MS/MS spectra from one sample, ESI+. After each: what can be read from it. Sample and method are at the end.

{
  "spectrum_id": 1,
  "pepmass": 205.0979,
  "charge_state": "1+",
  "peaks": [[146.0609, 100, "C9H8NO+ loss of C2H5NO"], [118.0658, 88, "C8H8N+ from *c1c[nH]c2ccccc12"], [144.0811, 41, "C10H10N+ loss of CH3NO2"], [143.0737, 31, "C10H9N+•"], [132.0816, 27, "C9H10N+ from *Cc1c[nH]c2ccccc12"], [188.0721, 22], [142.0648, 17, "C10H8N+ loss of CH5NO2"], [115.0539, 14, "C9H7+ loss of C2H6N2O2"], [130.0656, 14, "C9H8N+ indolylmethyl (quinolinium)"], [159.0926, 12, "C10H11N2+ tryptophan immonium"], [170.0611, 11], [117.0678, 8], [147.0636, 7], [119.0687, 5]]
}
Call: Tryptophan, C11H12N2O2, [M+H]+, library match (level 2). SMILES NC(Cc1c[nH]c2ccccc12)C(=O)O Isomers are not excluded. Eluted at 1.9 min.

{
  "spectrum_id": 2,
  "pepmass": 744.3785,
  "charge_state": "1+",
  "peaks": [[690.3421, 100], [215.1416, 47], [660.3268, 36], [744.3774, 34], [446.1988, 28], [192.1218, 27], [430.2058, 27], [672.3435, 26, "C32H44F2N9O5+ loss of C4H5F"], [726.3705, 23, "C36H47F3N9O4+ loss of H2O"], [691.3411, 21], [662.3484, 16], [458.2067, 15], [357.1740, 15], [661.3460, 15]]
}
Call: Level 4: C36H48F3N9O5 | [M+H]+. Eluted at 2.1 min.

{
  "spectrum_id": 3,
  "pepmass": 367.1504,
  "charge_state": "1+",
  "peaks": [[188.0706, 100, "C11H10NO2+"], [146.0609, 77, "C9H8NO+"], [156.0801, 27, "C11H10N+"], [130.0662, 27], [144.0818, 25], [229.0975, 24, "C13H13N2O2+"], [218.0638, 23], [230.0828, 19, "C16H10N2+•"], [170.0587, 17], [118.0654, 17, "C8H8N+"], [84.0808, 16], [183.0945, 15], [132.0818, 13], [258.1115, 13, "C15H16NO3+"]]
}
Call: [M+H]+ of C17H22N2O7. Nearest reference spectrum 1-beta-D-Glucopyranosyl-L-tryptophan, NC(Cc1cn(C2OC(CO)C(O)C(O)C2O)c2ccccc12)C(=O)O; the fit is partial, so an isomer is as likely. Class: Nucleosides, nucleotides, and analogues / Nucleoside and nucleotide analogues. Eluted at 1.9 min.

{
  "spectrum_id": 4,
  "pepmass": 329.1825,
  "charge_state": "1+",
  "peaks": [[127.0869, 100, "C6H11N2O+"], [155.0822, 69, "C7H11N2O2+"], [86.0949, 16], [84.0818, 13], [175.1138, 11], [197.1042, 10], [84.0457, 9], [128.0872, 9], [130.0501, 8, "C5H8NO3+"], [120.0810, 8, "C8H10N+"], [169.1342, 8, "C9H17N2O+"], [226.1599, 8], [132.0797, 8], [139.0858, 8, "C7H11N2O+"]]
}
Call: Likely formula C14H24N4O5 ([M+H]+, ion C14H25N4O5+). Eluted at 1.1 min.
Structure candidates for C14H24N4O5 [M+H]+, most likely first: CC(C)C(NC(=O)C1CCCN1C(=O)CN)C(=O)NCC(=O)O (in silico) (0.13); other (0.87)

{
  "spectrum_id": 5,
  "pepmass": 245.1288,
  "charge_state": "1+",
  "peaks": [[154.0744, 100, "C7H10N2O2+•"], [120.0814, 99, "C8H10N+"], [98.0603, 25, "C5H8NO+"], [245.1275, 23, "C14H17N2O2+ precursor"], [153.0658, 21, "C7H9N2O2+ loss of C7H8"], [172.1126, 19, "C12H14N+ loss of C2H3NO2"], [131.0500, 13, "C9H7O+"], [217.1351, 12], [103.0563, 7], [86.0978, 7], [125.0723, 6], [155.0782, 6], [93.0701, 6, "C7H9+"], [121.0823, 5]]
}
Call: Composition C14H17N2O2+; not identified further. Class: Carboxylic acids and derivatives. Eluted at 2.7 min.

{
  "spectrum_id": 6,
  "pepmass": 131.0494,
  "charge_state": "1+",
  "peaks": [[103.0549, 100, "C8H7+ loss of CO"], [77.0392, 42, "C6H5+ loss of C3H2O"], [95.0502, 12], [105.0436, 12], [81.0343, 6, "C5H5O+ loss of C4H2"], [104.0577, 6], [78.0419, 6], [117.0579, 4], [102.0452, 4], [77.0694, 1], [84.0833, 1]]
}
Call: Composition C9H7O+; not identified further. Eluted at 1.1 min.

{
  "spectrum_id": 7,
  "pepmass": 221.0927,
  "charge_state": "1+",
  "peaks": [[158.0605, 100, "C10H8NO+ loss of CH5NO2"], [130.0648, 72, "C9H8N+ loss of C2H5NO3"], [132.0445, 52, "C8H6NO+ loss of C3H7NO2"], [175.0870, 38, "C10H11N2O+ loss of CH2O2"], [159.0644, 24], [157.0767, 23, "C10H9N2+ loss of CH2O2 + H2O"], [107.0493, 15, "C7H7O+"], [110.0745, 11], [136.0753, 7, "C8H10NO+ loss of C3H3NO2"], [133.0476, 7], [131.0695, 6], [120.0791, 5], [131.0069, 4], [132.0792, 4]]
}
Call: Likely formula C11H12N2O3 ([M+H]+, ion C11H13N2O3+). Class: Indoles and derivatives. Eluted at 1.2 min.
Structure candidates for C11H12N2O3 [M+H]+, most likely first: Oxindolylalanine, NC(CC1C(=O)Nc2ccccc21)C(=O)O (0.39); 2-amino-3-(3-hydroxyindol-3-yl)propanoic acid, NC(CC1(O)C=Nc2ccccc21)C(=O)O (0.05); 2-(3-amino-2-oxo-3,4-dihydro-1H-quinolin-4-yl)acetic acid, NC1C(=O)Nc2ccccc2C1CC(=O)O (0.04); NC1CC2(O)C(O)c3ccccc3N2C1=O (in silico) (0.03); other (0.49)

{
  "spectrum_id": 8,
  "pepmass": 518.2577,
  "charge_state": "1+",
  "peaks": [[419.1908, 100], [518.2588, 94, "C23H37N5NaO7+ precursor"], [306.1055, 56], [420.1901, 18], [373.1860, 16], [136.0773, 14], [307.1096, 12], [110.0727, 10], [120.0811, 10, "C8H10N+"], [86.0972, 10, "C5H12N+"], [86.0617, 7], [116.0721, 7], [129.1024, 6, "C6H13N2O+"], [229.1566, 5, "C14H22NaO+"]]
}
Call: Likely formula C23H37N5O7 ([M+Na]+, ion C23H37N5NaO7+). Eluted at 2.7 min.

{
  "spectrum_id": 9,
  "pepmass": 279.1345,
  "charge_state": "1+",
  "peaks": [[136.0759, 100, "C8H10NO+"], [116.0709, 38, "C5H10NO2+"], [119.0499, 21, "C8H7O+"], [91.0544, 21, "C7H7+"], [137.0798, 9], [158.0281, 5], [117.0737, 3], [112.0210, 3], [114.0576, 3], [84.0819, 2], [120.0803, 2, "C8H10N+"], [147.0436, 2, "C9H7O2+"], [118.0655, 2], [92.0589, 2]]
}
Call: Level 3: C14H18N2O4 | [M+H]+ | tyrosyl-proline or isomer | NC(Cc1ccc(O)cc1)C(=O)N1CCCC1C(=O)O. Compound class: Organic acids and derivatives / Carboxylic acids and derivatives. Eluted at 1.6 min.

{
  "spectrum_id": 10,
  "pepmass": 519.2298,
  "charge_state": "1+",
  "peaks": [[215.1409, 100, "C13H17N3+•"], [259.0936, 74, "C10H15N2O6+"], [102.0550, 43, "C4H8NO2+"], [197.1288, 42, "C10H17N2O2+"], [84.0451, 41, "C4H6NO+"], [86.0969, 35, "C5H12N+"], [241.0826, 35, "C10H13N2O5+"], [148.0614, 30, "C5H10NO4+"], [130.0500, 23, "C5H8NO3+"], [243.1348, 23, "C11H19N2O4+"], [216.1415, 15], [225.1239, 12, "C11H17N2O3+"], [230.1397, 9, "C11H20NO4+"], [277.1031, 8, "C10H17N2O7+"]]
}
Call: Composition C21H35N4O11+; not identified further. Class: Polypeptides. Eluted at 1.8 min.

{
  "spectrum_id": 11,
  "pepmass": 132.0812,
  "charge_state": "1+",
  "peaks": [[117.0580, 100, "C8H7N+•"], [130.0654, 65], [132.0808, 55, "C9H10N+ precursor"], [115.0554, 31], [105.0696, 26, "C8H9+ loss of HCN"], [103.0540, 18, "C8H7+ loss of CH3N"], [122.0212, 11], [77.0390, 9, "C6H5+ loss of C3H5N"], [79.0573, 8], [89.0415, 7], [95.9935, 6], [92.9071, 5], [80.9935, 5], [90.0463, 5]]
}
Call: Composition C9H10N+; not identified further. May be an in-source fragment. Eluted at 2.0 min.

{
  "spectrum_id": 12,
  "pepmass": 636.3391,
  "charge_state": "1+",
  "peaks": [[233.1288, 100, "C13H17N2O2+"], [261.1250, 48, "C17H15N3+•"], [376.1864, 28, "C19H26N3O5+"], [230.1159, 23], [120.0815, 21, "C8H10N+"], [116.0725, 19], [279.1332, 17, "C14H19N2O4+"], [136.0770, 15], [233.1642, 14, "C14H21N2O+"], [129.1023, 12, "C6H13N2O+"], [86.0964, 12, "C5H12N+"], [231.1189, 10], [262.1268, 9], [244.1285, 9, "C10H18N3O4+"]]
}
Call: Likely formula C34H45N5O7 ([M+H]+, ion C34H46N5O7+). Eluted at 2.8 min.

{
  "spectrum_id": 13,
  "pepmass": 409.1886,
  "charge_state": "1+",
  "peaks": [[188.0713, 100, "C11H10NO2+"], [146.0609, 21, "C9H8NO+"], [189.0746, 13], [205.0986, 11], [245.1141, 9], [144.0822, 7], [159.0921, 6, "C10H11N2+"], [136.0759, 4], [118.0648, 3], [147.0649, 3], [84.0815, 2], [246.1169, 2], [190.0790, 2], [206.1030, 1]]
}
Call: Composition C22H25N4O4+; not identified further. Class: Indoles and derivatives. Eluted at 2.0 min.
Structure candidates for C11H12N2O2 [2M+H]+, most likely first: Tryptophan, NC(Cc1c[nH]c2ccccc12)C(=O)O (0.30); other (0.70)

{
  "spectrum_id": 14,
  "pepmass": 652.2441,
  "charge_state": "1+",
  "peaks": [[310.1290, 100, "C15H20NO6+"], [292.1183, 31, "C15H18NO5+"], [166.0876, 20], [311.1332, 19], [264.1238, 15, "C14H18NO4+"], [178.0844, 10], [472.1823, 9, "C21H30NO11+"], [244.0971, 8, "C14H14NO3+"], [85.0288, 6, "C4H5O2+"], [473.1813, 6, "C25H29O9+"], [132.0817, 5, "C9H10N+"], [120.0816, 4], [634.2280, 3], [127.0398, 3]]
}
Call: Likely formula C27H41NO17 ([M+H]+, ion C27H42NO17+). Eluted at 1.2 min.

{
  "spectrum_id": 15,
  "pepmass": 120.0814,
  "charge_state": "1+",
  "peaks": [[103.0550, 100, "C8H7+ loss of NH3"], [91.0550, 42, "C7H7+ loss of CH3N"], [120.0813, 25, "C8H10N+ precursor"], [77.0393, 24, "C6H5+ loss of C2H5N"], [95.0497, 10], [104.0579, 7], [118.0676, 5], [102.0474, 5], [118.0898, 4], [105.0433, 4], [93.0711, 3], [93.0556, 3], [96.0504, 1], [78.9855, 1]]
}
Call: Composition C8H10N+; not identified further. May be an in-source fragment. Eluted at 1.1 min.

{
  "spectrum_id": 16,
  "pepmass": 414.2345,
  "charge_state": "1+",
  "peaks": [[244.1293, 100, "C10H18N3O4+"], [147.0766, 62, "C5H11N2O3+"], [130.0506, 18, "C5H8NO3+"], [143.1187, 18, "C7H15N2O+"], [86.0971, 17, "C5H12N+"], [227.1045, 12, "C13H13N3O+•"], [245.1317, 11], [129.1028, 10, "C6H13N2O+"], [110.0711, 7, "C5H8N3+"], [84.0812, 6, "C5H10N+"], [84.0449, 6, "C4H6NO+"], [120.0813, 5, "C8H10N+"], [136.0771, 5], [148.0802, 5]]
}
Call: Likely formula C18H31N5O6 ([M+H]+, ion C18H32N5O6+). Class: Polypeptides. Eluted at 2.3 min.

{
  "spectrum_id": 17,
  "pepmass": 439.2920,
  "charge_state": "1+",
  "peaks": [[183.1501, 100, "C10H19N2O+"], [211.1449, 75, "C11H19N2O2+"], [86.0968, 31, "C5H12N+"], [116.0711, 25, "C5H10NO2+"], [229.1553, 20, "C11H21N2O3+"], [184.1536, 13], [212.1476, 10], [326.2078, 8, "C16H28N3O4+"], [324.2287, 7, "C17H30N3O3+"], [98.0605, 5, "C5H8NO+"], [126.0563, 5], [439.2935, 4, "C22H39N4O5+ precursor"], [155.1533, 3], [230.1558, 3]]
}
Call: Likely formula C22H38N4O5 ([M+H]+, ion C22H39N4O5+). Class: Polypeptides. Eluted at 2.7 min.
Structure candidates for C22H38N4O5 [M+H]+, most likely first: CC(C)CC(N)C(=O)N1CCCC1C(=O)NC(CC(C)C)C(=O)N1CCCC1C(=O)O (in silico) (0.07); CCC(C)C(N)C(=O)N1CCCC1C(=O)NC(CC(C)C)C(=O)N1CCCC1C(=O)O (in silico) (0.04); CCC(C)C(NC(=O)C1CCCN1C(=O)C(N)CC(C)C)C(=O)N1CCCC1C(=O)O (in silico) (0.03); other (0.86)

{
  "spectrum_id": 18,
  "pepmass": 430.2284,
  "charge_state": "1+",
  "peaks": [[171.0758, 100, "C7H11N2O3+"], [147.0769, 59, "C5H11N2O3+"], [143.0826, 45], [130.0495, 32, "C5H8NO3+"], [86.0966, 31, "C5H12N+"], [284.1596, 30, "C13H22N3O4+"], [86.0614, 23], [102.0549, 20, "C4H8NO2+"], [110.0735, 20], [187.1099, 19, "C11H13N3+•"], [129.1012, 18], [172.0789, 18], [148.0618, 15, "C6H6N5+"], [84.0815, 14, "C5H10N+"]]
}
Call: Likely formula C18H31N5O7 ([M+H]+, ion C18H32N5O7+). Eluted at 1.4 min.

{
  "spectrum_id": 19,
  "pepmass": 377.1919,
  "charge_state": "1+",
  "peaks": [[216.1242, 100, "C10H18NO4+"], [293.1489, 37, "C15H21N2O4+ loss of CH8O4"], [341.1711, 25, "C16H25N2O6+ loss of 2 H2O"], [198.1137, 21], [116.0712, 17, "C5H10NO2+"], [150.0925, 16], [217.1277, 11], [84.0817, 11, "C5H10N+"], [215.1396, 9, "C10H19N2O3+"], [359.1844, 9], [120.0821, 8], [180.1048, 7], [242.1024, 7, "C11H16NO5+"], [129.1023, 6, "C6H13N2O+"]]
}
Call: Likely formula C16H28N2O8 ([M+H]+, ion C16H29N2O8+). Class: Carboxylic acids and derivatives. Eluted at 1.2 min.
Structure candidates for C16H28N2O8 [M+H]+, most likely first: CC(C)C(NCC(=O)C(O)C(O)C(O)CO)C(=O)N1CCCC1C(=O)O (in silico) (0.14); other (0.86)

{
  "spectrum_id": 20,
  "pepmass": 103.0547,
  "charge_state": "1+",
  "peaks": [[77.0395, 100, "C6H5+ loss of C2H2"], [103.0549, 22, "C8H7+ precursor"], [95.0487, 18], [78.0431, 12], [76.0306, 10], [89.0012, 3]]
}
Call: Composition C8H7+; not identified further. Eluted at 1.1 min.

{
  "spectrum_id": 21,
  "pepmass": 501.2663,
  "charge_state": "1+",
  "peaks": [[203.1029, 100], [157.1349, 66], [283.0934, 49, "C12H15N2O6+"], [86.0967, 37, "C5H12N+"], [241.0825, 34], [185.1289, 34, "C9H17N2O2+"], [300.1222, 20], [204.1027, 15, "C12H14NO2+"], [317.1471, 13], [187.1078, 13, "C8H15N2O3+"], [256.1295, 12, "C11H18N3O4+"], [282.1046, 10, "C7H16N5O7+"], [279.1361, 10], [184.1091, 10]]
}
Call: Likely formula C21H36N6O8 ([M+H]+, ion C21H37N6O8+). Class: Polypeptides. Eluted at 1.6 min.
Structure candidates for C21H36N6O8 [M+H]+, most likely first: CC(C)CC(NC(=O)C(C)N)C(=O)NC(CC(N)=O)C(=O)N1CCCC1C(=O)NC(CO)C(=O)O (in silico) (0.07); CCC(C)C(NC(=O)C(C)N)C(=O)NC(CC(N)=O)C(=O)N1CCCC1C(=O)NC(CO)C(=O)O (in silico) (0.04); other (0.89)

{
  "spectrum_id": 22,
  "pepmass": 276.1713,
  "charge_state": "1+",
  "peaks": [[120.0815, 100, "C8H10N+"], [259.1446, 86, "C15H19N2O2+ loss of NH3"], [91.0550, 66, "C7H7+"], [175.0864, 63, "C10H11N2O+"], [84.0812, 62, "C5H10N+"], [231.1476, 37], [186.1287, 34, "C13H16N+ loss of C2H6N2O2"], [260.1458, 30], [129.1030, 23, "C6H13N2O+"], [86.0969, 18, "C5H12N+"], [130.0657, 18, "C9H8N+"], [86.0612, 17], [147.0920, 15, "C9H11N2+"], [112.0770, 14]]
}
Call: Composition C15H22N3O2+; not identified further. Class: Carboxylic acids and derivatives. Eluted at 1.5 min.
Structure candidates for C15H21N3O2 [M+H]+, most likely first: 3-(4-aminobutyl)-6-benzylpiperazine-2,5-dione, NCCCCC1NC(=O)C(Cc2ccccc2)NC1=O (0.41); other (0.59)

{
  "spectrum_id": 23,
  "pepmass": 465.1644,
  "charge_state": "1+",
  "peaks": [[127.0870, 100, "C6H11N2O+"], [245.0775, 59, "C9H13N2O6+"], [175.0911, 45], [134.0456, 33, "C4H8NO4+"], [84.0451, 17, "C4H6NO+"], [227.0664, 14, "C9H11N2O5+"], [203.0839, 12, "C8H15N2O2S+"], [217.0816, 12, "C8H13N2O5+"], [104.0545, 9], [233.0959, 9], [102.0564, 8], [128.0909, 8], [263.0876, 7, "C9H15N2O7+"], [246.0800, 7]]
}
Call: Likely formula C17H28N4O9S ([M+H]+, ion C17H29N4O9S+). Eluted at 1.0 min.
Structure candidates for C17H28N4O9S [M+H]+, most likely first: CSCCC(NC(=O)C(C)N)C(=O)NC(CCC(=O)O)C(=O)NC(CC(=O)O)C(=O)O (in silico) (0.22); other (0.78)

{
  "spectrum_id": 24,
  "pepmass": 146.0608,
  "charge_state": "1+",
  "peaks": [[91.0550, 100, "C7H7+ loss of C2HNO"], [117.0572, 75, "C8H7N+•"], [118.0658, 75, "C8H8N+ loss of CO"], [144.0807, 39], [143.0719, 33], [115.0555, 12], [116.0584, 12], [119.0693, 12], [89.0399, 6], [127.0538, 6], [90.0468, 4], [128.0519, 4], [102.0538, 4], [122.0205, 3]]
}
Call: Composition C9H8NO+; not identified further. Class: Indoles and derivatives. Eluted at 2.0 min.

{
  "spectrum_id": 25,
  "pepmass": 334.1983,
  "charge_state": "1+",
  "peaks": [[187.1442, 100, "C9H19N2O2+"], [86.0969, 69, "C5H12N+"], [84.0800, 16, "C5H10N+"], [101.0707, 11, "C4H9N2O+"], [129.1007, 9], [215.1407, 9], [142.1232, 8, "C8H16NO+"], [86.0608, 8, "C4H8NO+"], [120.0804, 7, "C8H10N+"], [188.1480, 6], [84.9589, 6], [169.0993, 6], [102.0543, 5, "C4H8NO2+"], [169.1328, 5, "C9H17N2O+"]]
}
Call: Likely formula C14H27N3O6 ([M+H]+, ion C14H28N3O6+). Eluted at 1.2 min.
Structure candidates for C14H27N3O6 [M+H]+, most likely first: Leu-Thr-Thr, CC(C)CC(N)C(=O)NC(C(=O)NC(C(=O)O)C(C)O)C(C)O (0.15); Ile-Thr-Thr, CCC(C)C(N)C(=O)NC(C(=O)NC(C(=O)O)C(C)O)C(C)O (0.09); other (0.76)

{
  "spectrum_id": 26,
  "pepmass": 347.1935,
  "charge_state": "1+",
  "peaks": [[86.0969, 100, "C5H12N+"], [217.0812, 57, "C8H13N2O5+"], [130.0514, 44], [136.0615, 40], [200.0543, 35], [183.1140, 31], [154.0502, 27, "C7H8NO3+"], [216.0994, 27], [148.0605, 26, "C5H10NO4+"], [171.1500, 24, "C9H19N2O+"], [152.0575, 23, "C7H8N2O2+•"], [120.0687, 22, "C7H8N2+•"], [84.0804, 21, "C5H10N+"], [187.1431, 19, "C9H19N2O2+"]]
}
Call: Likely formula C14H26N4O6 ([M+H]+, ion C14H27N4O6+). Class: Polypeptides. Eluted at 1.0 min.
Structure candidates for C14H26N4O6 [M+H]+, most likely first: Ile-Asn-Thr, CCC(C)C(N)C(=O)NC(CC(N)=O)C(=O)NC(C(=O)O)C(C)O (0.11); Leu-Asn-Thr, CC(C)CC(N)C(=O)NC(CC(N)=O)C(=O)NC(C(=O)O)C(C)O (0.09); other (0.80)

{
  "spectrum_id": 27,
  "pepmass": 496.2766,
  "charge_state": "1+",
  "peaks": [[183.1500, 100, "C10H19N2O+"], [266.1146, 99, "C12H16N3O4+"], [351.2042, 90], [352.2072, 19], [267.1169, 15], [86.0971, 15, "C5H12N+"], [238.1190, 13, "C11H16N3O3+"], [184.1538, 13], [211.1455, 12], [183.0758, 10, "C8H11N2O3+"], [136.0775, 10], [155.0801, 8], [197.1290, 7, "C10H17N2O2+"], [379.2003, 7]]
}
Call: Likely formula C23H37N5O7 ([M+H]+, ion C23H38N5O7+). Class: Polypeptides. Eluted at 2.7 min.
Structure candidates for C23H37N5O7 [M+H]+, most likely first: CCC(C)C(NC(=O)C1CCCN1C(=O)CNC(=O)C1CCC(=O)N1)C(=O)NC(C(=O)O)C(C)C (in silico) (0.15); CC(C)CC(NC(=O)C1CCCN1C(=O)CNC(=O)C1CCC(=O)N1)C(=O)NC(C(=O)O)C(C)C (in silico) (0.04); other (0.81)

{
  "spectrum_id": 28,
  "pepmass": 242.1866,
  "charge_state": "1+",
  "peaks": [[225.1593, 100, "C12H21N2O2+ loss of NH3"], [84.0817, 73, "C5H10N+"], [86.0967, 66, "C5H12N+"], [141.1035, 58], [197.1644, 58, "C11H21N2O+ loss of CH3NO"], [112.0756, 35, "C6H10NO+"], [152.1434, 31, "C10H18N+ loss of C2H6N2O2"], [85.0409, 23], [113.1081, 20, "C6H13N2+"], [183.1150, 17], [85.0847, 17], [110.0711, 14, "C5H8N3+"], [96.0813, 13, "C6H10N+"], [129.1015, 12, "C6H13N2O+"]]
}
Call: Likely formula C12H23N3O2 ([M+H]+, ion C12H24N3O2+). Eluted at 1.3 min.
Structure candidates for C12H23N3O2 [M+H]+, most likely first: 3-(4-aminobutyl)-6-(2-methylpropyl)piperazine-2,5-dione, CC(C)CC1NC(=O)C(CCCCN)NC1=O (0.34); 3-(4-aminobutyl)-6-[(2S)-butan-2-yl]piperazine-2,5-dione, CCC(C)C1NC(=O)C(CCCCN)NC1=O (in silico) (0.12); other (0.54)

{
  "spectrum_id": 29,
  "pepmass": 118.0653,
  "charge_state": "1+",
  "peaks": [[91.0544, 100, "C7H7+ loss of HCN"], [118.0652, 37], [92.0569, 15], [89.0393, 15, "C7H5+ loss of CH3N"], [103.0528, 13], [90.0461, 12, "C7H6+•"], [80.9890, 5], [115.0541, 4], [116.0611, 3]]
}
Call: Composition C8H8N+; not identified further. Eluted at 2.0 min.

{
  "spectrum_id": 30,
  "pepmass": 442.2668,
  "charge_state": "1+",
  "peaks": [[230.1137, 100, "C9H16N3O4+"], [213.0906, 28, "C14H13O2+"], [86.0975, 25], [185.1651, 18, "C10H21N2O+"], [133.0616, 10, "C4H9N2O3+"], [231.1151, 9], [171.0799, 7, "C12H11O+"], [227.1036, 6, "C10H15N2O4+"], [268.1329, 5, "C17H18NO2+"], [214.0951, 5], [84.0816, 5, "C5H10N+"], [285.8580, 5], [215.1143, 4, "C8H15N4O3+"], [179.0983, 4]]
}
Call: Likely formula C20H35N5O6 ([M+H]+, ion C20H36N5O6+). Eluted at 2.1 min.
Structure candidates for C20H35N5O6 [M+H]+, most likely first: CC(C)CC(N)C(=O)NC(C(=O)N1CCCC1C(=O)NC(CC(N)=O)C(=O)O)C(C)C (in silico) (0.09); CCC(C)C(N)C(=O)NC(C(=O)N1CCCC1C(=O)NC(CC(N)=O)C(=O)O)C(C)C (in silico) (0.06); other (0.85)

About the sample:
Organism or sample type: Bifidobacterium breve
Acquired on: maXis
Sample metadata: medium: reinforced clostridial medium with bile salts; method: polar C18 reverse phase, positive ESI, maXis Q-ToF; strain: Bifidobacterium breve EX336960VC19; material: bacterial culture; time: 72 h anaerobic incubation; extract: methanol
Study: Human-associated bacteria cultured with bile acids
